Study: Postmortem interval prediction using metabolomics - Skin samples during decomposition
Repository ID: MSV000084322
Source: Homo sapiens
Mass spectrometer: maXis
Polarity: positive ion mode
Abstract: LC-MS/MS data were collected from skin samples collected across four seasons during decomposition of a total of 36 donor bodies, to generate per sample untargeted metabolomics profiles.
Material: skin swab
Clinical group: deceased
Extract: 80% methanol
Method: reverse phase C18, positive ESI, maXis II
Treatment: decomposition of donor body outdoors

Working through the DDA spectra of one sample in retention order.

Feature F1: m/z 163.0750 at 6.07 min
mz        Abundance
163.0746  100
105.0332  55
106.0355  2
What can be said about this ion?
Composition C10H11O2+; not identified further. Estimated probability 1.00.
Assigned peaks: 163.0746 C10H11O2+ precursor; 105.0332 C7H5O+ loss of C3H6O
Ranked candidates: Allyl benzoate, C=CCOC(=O)c1ccccc1 as [M+H]+ 38%; Benzoylacetone, CC(=O)CC(=O)c1ccccc1 as [M+H]+ 11%; 3-hydroxypropyl benzoate, O=C(OCCCO)c1ccccc1 as [M+H-H2O]+ 6%; not listed 45%

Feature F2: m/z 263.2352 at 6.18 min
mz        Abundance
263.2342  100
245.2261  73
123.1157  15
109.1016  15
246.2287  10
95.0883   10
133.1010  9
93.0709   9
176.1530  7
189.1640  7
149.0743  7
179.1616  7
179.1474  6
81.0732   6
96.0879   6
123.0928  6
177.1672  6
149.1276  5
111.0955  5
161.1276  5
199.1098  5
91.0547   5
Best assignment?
Composition C18H31O+; not identified further. Estimated probability 0.97.
Assigned peaks: 263.2342 C18H31O+ precursor; 245.2261 C18H29+ loss of H2O; 189.1640 C14H21+ loss of C4H10O; 133.1010 C10H13+; 123.1157 C9H15+; 109.1016 C8H13+; 93.0709 C7H9+; 91.0547 C7H7+

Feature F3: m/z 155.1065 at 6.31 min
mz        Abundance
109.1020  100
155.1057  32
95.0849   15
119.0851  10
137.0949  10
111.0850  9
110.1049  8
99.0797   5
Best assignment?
Likely formula C9H14O2 ([M+H]+, ion C9H15O2+). Estimated probability 0.95.
Assigned peaks: 155.1057 C9H15O2+ precursor; 137.0949 C9H13O+ loss of H2O; 119.0851 C9H11+ loss of 2 H2O; 109.1020 C8H13+ loss of CH2O2; 99.0797 C6H11O+ loss of C3H4O; 95.0849 C7H11+ loss of C2H4O2
Ranked candidates for C9H14O2 [M+H]+: 2-nonen-4-olide, CCCCCC1C=CC(=O)O1 43%; 2-butan-2-yl-2,3-dihydropyran-6-one, CCC(C)C1CC=CC(=O)O1 5%; 2-butyl-3-methyl-2H-furan-5-one, CCCCC1OC(=O)C=C1C 3%; not listed 49%

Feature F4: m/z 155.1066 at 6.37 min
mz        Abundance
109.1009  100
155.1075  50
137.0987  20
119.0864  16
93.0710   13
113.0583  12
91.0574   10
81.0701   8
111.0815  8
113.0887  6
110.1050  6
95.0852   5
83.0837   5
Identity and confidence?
Composition C9H15O2+; not identified further. Estimated probability 1.00.
Assigned peaks: 155.1075 C9H15O2+ precursor; 119.0864 C9H11+ loss of 2 H2O; 113.0583 C6H9O2+ loss of C3H6; 111.0815 C7H11O+ loss of C2H4O; 109.1009 C8H13+ loss of CH2O2; 95.0852 C7H11+ loss of C2H4O2; 93.0710 C7H9+ loss of C2H6O2; 81.0701 C6H9+ loss of C3H6O2

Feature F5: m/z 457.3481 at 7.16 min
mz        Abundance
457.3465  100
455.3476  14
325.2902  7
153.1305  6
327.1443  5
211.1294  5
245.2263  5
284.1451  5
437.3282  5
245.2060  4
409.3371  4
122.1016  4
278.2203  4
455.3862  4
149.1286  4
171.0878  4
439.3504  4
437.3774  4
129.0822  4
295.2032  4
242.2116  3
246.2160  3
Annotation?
Unknown.

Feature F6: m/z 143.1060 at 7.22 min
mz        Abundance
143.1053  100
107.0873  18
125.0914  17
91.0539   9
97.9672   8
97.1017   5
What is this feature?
Likely formula C8H14O2 ([M+H]+, ion C8H15O2+). Estimated probability 0.93.
Assigned peaks: 143.1053 C8H15O2+ precursor; 107.0873 C8H11+ loss of 2 H2O; 97.1017 C7H13+ loss of CH2O2; 91.0539 C7H7+ loss of CH8O2
Ranked candidates for C8H14O2 [M+H]+: gamma-Octanolactone, CCCCC1CCC(=O)O1 26%; 5,5-dimethyloxepan-2-one, CC1(C)CCOC(=O)CC1 3%; not listed 71%
